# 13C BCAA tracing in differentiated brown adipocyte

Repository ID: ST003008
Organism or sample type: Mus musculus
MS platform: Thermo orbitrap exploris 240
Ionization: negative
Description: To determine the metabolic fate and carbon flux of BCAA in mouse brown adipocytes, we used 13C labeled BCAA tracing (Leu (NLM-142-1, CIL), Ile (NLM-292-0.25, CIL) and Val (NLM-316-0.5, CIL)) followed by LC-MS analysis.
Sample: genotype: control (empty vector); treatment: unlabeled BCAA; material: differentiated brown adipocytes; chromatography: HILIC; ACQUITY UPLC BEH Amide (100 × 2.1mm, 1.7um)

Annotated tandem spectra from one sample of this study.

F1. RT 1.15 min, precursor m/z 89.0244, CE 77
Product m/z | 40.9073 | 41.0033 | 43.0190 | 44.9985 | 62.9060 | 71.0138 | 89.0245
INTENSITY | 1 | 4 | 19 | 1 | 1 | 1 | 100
label | - | C2HO- (CH4O2 lost) | C2H3O- (CH2O2 lost) | CHO2- (C2H4O lost) | - | C3H3O2- (H2O lost) | precursor
Annotation?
The ion is C3H5O3-. Estimated probability 1.00.

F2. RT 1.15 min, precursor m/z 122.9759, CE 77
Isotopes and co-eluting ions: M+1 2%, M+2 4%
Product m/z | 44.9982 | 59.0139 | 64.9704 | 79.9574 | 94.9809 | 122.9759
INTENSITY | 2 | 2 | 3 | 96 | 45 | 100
label | - | - | - | - | CH3O3S- (CO lost) | precursor
What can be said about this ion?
Likely formula C2H4O4S ([M-H]-, ion C2H3O4S-). Class: Organic sulfonic acids and derivatives. Estimated probability 1.00.
Structure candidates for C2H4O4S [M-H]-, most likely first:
  Sulfoacetaldehyde, O=CCS(=O)(=O)O 48%
  oxirane-2-sulfonic acid, O=S(=O)(O)C1CO1 4%
  none of these 48%

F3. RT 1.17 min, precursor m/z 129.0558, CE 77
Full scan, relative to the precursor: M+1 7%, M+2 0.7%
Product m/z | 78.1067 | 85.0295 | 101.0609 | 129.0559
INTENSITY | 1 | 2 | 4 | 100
label | - | C4H5O2- (C2H4O lost) | C5H9O2- (CO lost) | precursor
Identity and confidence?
The ion is C6H9O3-. Estimated probability 1.00.

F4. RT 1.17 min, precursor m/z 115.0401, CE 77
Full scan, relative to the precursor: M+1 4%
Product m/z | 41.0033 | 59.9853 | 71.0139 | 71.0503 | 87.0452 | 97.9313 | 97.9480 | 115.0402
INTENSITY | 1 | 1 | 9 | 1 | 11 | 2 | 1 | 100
label | C2HO- (C3H6O2 lost) | - | C3H3O2- (C2H4O lost) | C4H7O- (CO2 lost) | C4H7O2- (CO lost) | - | - | precursor
What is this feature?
The ion is C5H7O3-. Estimated probability 1.00.

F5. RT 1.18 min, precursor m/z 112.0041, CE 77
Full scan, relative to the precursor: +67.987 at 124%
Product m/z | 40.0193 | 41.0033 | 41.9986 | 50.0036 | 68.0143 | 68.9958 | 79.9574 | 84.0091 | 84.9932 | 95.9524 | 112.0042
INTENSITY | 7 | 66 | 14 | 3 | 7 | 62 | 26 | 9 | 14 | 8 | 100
label | C2H2N- (C2O3 lost) | C2HO- (C2HNO2 lost) | CNO- (C3H2O2 lost) | C3N- (CH2O3 lost) | C3H2NO- (CO2 lost) | - | - | C3H2NO2- (CO lost) | C3HO3- (HCN lost) | - | precursor
Annotation?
The ion is C4H2NO3-. Estimated probability 1.00.

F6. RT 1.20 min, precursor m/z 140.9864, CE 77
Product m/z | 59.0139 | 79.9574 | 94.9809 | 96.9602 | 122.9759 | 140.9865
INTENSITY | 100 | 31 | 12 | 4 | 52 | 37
label | C2H3O2- (H2O3S lost) | - | CH3O3S- (CH2O2 lost) | HO4S- (C2H4O lost) | C2H3O4S- (H2O lost) | precursor
Annotation?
The ion is C2H5O5S-. Class: Organic sulfonic acids and derivatives. Estimated probability 1.00.

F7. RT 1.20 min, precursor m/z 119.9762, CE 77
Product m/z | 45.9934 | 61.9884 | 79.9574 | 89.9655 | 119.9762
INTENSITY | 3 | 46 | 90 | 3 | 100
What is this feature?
The ion is C2H2NO3S-. Estimated probability 0.99.

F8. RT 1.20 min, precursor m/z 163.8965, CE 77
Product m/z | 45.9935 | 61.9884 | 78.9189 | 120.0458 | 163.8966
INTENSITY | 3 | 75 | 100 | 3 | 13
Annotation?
Unassigned.

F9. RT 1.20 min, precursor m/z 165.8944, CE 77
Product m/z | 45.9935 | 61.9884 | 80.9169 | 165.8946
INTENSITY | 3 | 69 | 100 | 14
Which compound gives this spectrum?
Not annotated.

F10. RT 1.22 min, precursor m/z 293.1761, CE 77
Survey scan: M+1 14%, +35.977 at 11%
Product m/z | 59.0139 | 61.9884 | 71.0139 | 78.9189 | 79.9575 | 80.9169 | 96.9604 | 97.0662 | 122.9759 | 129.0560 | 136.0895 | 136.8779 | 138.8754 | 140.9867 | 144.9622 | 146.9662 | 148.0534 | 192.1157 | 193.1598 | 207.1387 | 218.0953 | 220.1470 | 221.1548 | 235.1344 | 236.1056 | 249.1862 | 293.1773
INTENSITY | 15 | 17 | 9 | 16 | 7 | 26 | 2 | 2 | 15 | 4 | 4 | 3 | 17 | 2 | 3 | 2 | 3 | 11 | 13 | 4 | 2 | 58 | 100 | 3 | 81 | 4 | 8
label | C2H3O2- | - | C3H3O2- | - | - | - | - | - | - | - | - | - | - | - | - | - | - | C12H16O2-• | C13H21O- (C4H4O3 lost) | - | - | C14H20O2-• | C14H21O2- (C3H4O2 lost) | - | C13H16O4-• | - | precursor
What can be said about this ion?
The ion is C17H25O4-. Estimated probability 0.99.

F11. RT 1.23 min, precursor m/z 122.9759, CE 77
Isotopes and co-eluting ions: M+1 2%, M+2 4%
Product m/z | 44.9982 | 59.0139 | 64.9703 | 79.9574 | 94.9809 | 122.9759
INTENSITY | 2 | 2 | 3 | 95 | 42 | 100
label | - | - | - | - | CH3O3S- (CO lost) | precursor
Annotation?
Likely formula C2H4O4S ([M-H]-, ion C2H3O4S-). Class: Organic sulfonic acids and derivatives. Estimated probability 1.00.
Structure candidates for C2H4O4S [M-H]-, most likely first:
  Sulfoacetaldehyde, O=CCS(=O)(=O)O 48%
  oxirane-2-sulfonic acid, O=S(=O)(O)C1CO1 4%
  none of these 48%

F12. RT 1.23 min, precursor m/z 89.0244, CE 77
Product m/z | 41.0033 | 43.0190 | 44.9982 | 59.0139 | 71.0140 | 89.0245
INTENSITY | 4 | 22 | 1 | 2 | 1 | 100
label | C2HO- (CH4O2 lost) | C2H3O- (CH2O2 lost) | CHO2- (C2H4O lost) | C2H3O2- (CH2O lost) | C3H3O2- (H2O lost) | precursor
Identity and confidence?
The ion is C3H5O3-. Estimated probability 1.00.

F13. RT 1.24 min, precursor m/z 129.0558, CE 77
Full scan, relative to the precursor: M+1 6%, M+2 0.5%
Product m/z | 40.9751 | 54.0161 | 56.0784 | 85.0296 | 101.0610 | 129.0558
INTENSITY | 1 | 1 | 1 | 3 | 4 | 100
label | - | - | - | C4H5O2- (C2H4O lost) | C5H9O2- (CO lost) | precursor
What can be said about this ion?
The ion is C6H9O3-. Estimated probability 1.00.

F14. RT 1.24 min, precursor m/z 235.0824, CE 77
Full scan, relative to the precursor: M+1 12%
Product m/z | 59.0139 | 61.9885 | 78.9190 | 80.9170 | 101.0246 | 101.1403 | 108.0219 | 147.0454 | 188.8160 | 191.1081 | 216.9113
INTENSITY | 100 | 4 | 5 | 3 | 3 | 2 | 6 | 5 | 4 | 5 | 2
label | C2H3O2- (C7H12O5 lost) | - | - | - | - | - | - | - | - | - | -
Annotation?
The ion is C9H15O7-. Estimated probability 0.98.

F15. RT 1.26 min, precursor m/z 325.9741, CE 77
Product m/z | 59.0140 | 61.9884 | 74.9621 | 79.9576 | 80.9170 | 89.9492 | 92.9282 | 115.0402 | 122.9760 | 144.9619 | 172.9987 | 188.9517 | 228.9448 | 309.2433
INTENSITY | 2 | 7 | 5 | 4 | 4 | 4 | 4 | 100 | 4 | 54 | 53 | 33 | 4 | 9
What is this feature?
Unknown.

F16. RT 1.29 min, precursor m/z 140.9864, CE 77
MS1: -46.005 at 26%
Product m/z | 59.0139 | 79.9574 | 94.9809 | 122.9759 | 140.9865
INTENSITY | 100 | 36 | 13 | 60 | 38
label | C2H3O2- (H2O3S lost) | - | CH3O3S- (CH2O2 lost) | C2H3O4S- (H2O lost) | precursor
Identity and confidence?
The ion is C2H5O5S-. Class: Organic sulfonic acids and derivatives. Estimated probability 1.00.

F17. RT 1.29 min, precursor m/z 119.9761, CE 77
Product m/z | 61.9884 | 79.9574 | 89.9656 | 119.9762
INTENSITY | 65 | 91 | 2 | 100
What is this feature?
The ion is C2H2NO3S-. Estimated probability 0.99.

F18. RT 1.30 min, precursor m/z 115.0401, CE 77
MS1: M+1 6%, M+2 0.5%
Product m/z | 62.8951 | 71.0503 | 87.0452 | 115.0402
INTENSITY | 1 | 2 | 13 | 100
label | - | C4H7O- (CO2 lost) | C4H7O2- (CO lost) | precursor
What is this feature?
Likely formula C5H8O3 ([M-H]-, ion C5H7O3-). Estimated probability 0.98.
Structure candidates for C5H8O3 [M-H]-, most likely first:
  alpha-Ketoisovaleric acid, CC(C)C(=O)C(=O)O 36%
  2-Oxopentanoic acid, CCCC(=O)C(=O)O 5%
  none of these 59%

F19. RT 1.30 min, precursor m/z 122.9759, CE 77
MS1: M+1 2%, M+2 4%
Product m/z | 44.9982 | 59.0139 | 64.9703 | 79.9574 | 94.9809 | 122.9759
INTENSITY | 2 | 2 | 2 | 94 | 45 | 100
label | - | - | - | - | CH3O3S- (CO lost) | precursor
Annotation?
Likely formula C2H4O4S ([M-H]-, ion C2H3O4S-). Class: Organic sulfonic acids and derivatives. Estimated probability 1.00.
Structure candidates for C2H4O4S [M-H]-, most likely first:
  Sulfoacetaldehyde, O=CCS(=O)(=O)O 48%
  oxirane-2-sulfonic acid, O=S(=O)(O)C1CO1 4%
  none of these 48%

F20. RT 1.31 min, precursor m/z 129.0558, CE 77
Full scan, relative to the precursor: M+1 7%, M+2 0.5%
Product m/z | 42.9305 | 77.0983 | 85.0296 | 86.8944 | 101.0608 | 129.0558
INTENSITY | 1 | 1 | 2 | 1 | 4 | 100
label | - | - | C4H5O2- (C2H4O lost) | - | C5H9O2- (CO lost) | precursor
Which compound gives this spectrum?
The ion is C6H9O3-. Estimated probability 1.00.

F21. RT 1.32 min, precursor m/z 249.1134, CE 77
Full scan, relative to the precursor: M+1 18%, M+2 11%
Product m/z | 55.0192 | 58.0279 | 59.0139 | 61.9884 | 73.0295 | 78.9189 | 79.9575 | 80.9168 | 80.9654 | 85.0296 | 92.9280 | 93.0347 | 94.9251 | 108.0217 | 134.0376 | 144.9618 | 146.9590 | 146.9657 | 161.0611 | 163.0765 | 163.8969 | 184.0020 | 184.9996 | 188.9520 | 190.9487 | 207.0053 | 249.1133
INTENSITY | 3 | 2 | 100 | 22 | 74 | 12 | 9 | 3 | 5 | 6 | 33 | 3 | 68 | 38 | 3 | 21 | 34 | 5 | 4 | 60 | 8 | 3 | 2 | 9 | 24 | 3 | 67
label | - | - | C2H3O2- (C12H14O2 lost) | - | C3H5O2- (C11H12O2 lost) | - | - | - | - | C4H5O2- (C10H12O2 lost) | - | - | - | C6H4O2-• | - | - | - | - | - | C10H11O2- (C4H6O2 lost) | - | - | - | - | - | - | precursor
What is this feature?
The ion is C14H17O4-. Estimated probability 0.97.

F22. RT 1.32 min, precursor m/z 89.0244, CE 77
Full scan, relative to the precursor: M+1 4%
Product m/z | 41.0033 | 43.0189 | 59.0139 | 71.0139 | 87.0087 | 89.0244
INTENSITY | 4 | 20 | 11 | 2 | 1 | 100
label | C2HO- (CH4O2 lost) | C2H3O- (CH2O2 lost) | C2H3O2- (CH2O lost) | C3H3O2- (H2O lost) | - | precursor
Annotation?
The ion is C3H5O3-. Estimated probability 1.00.
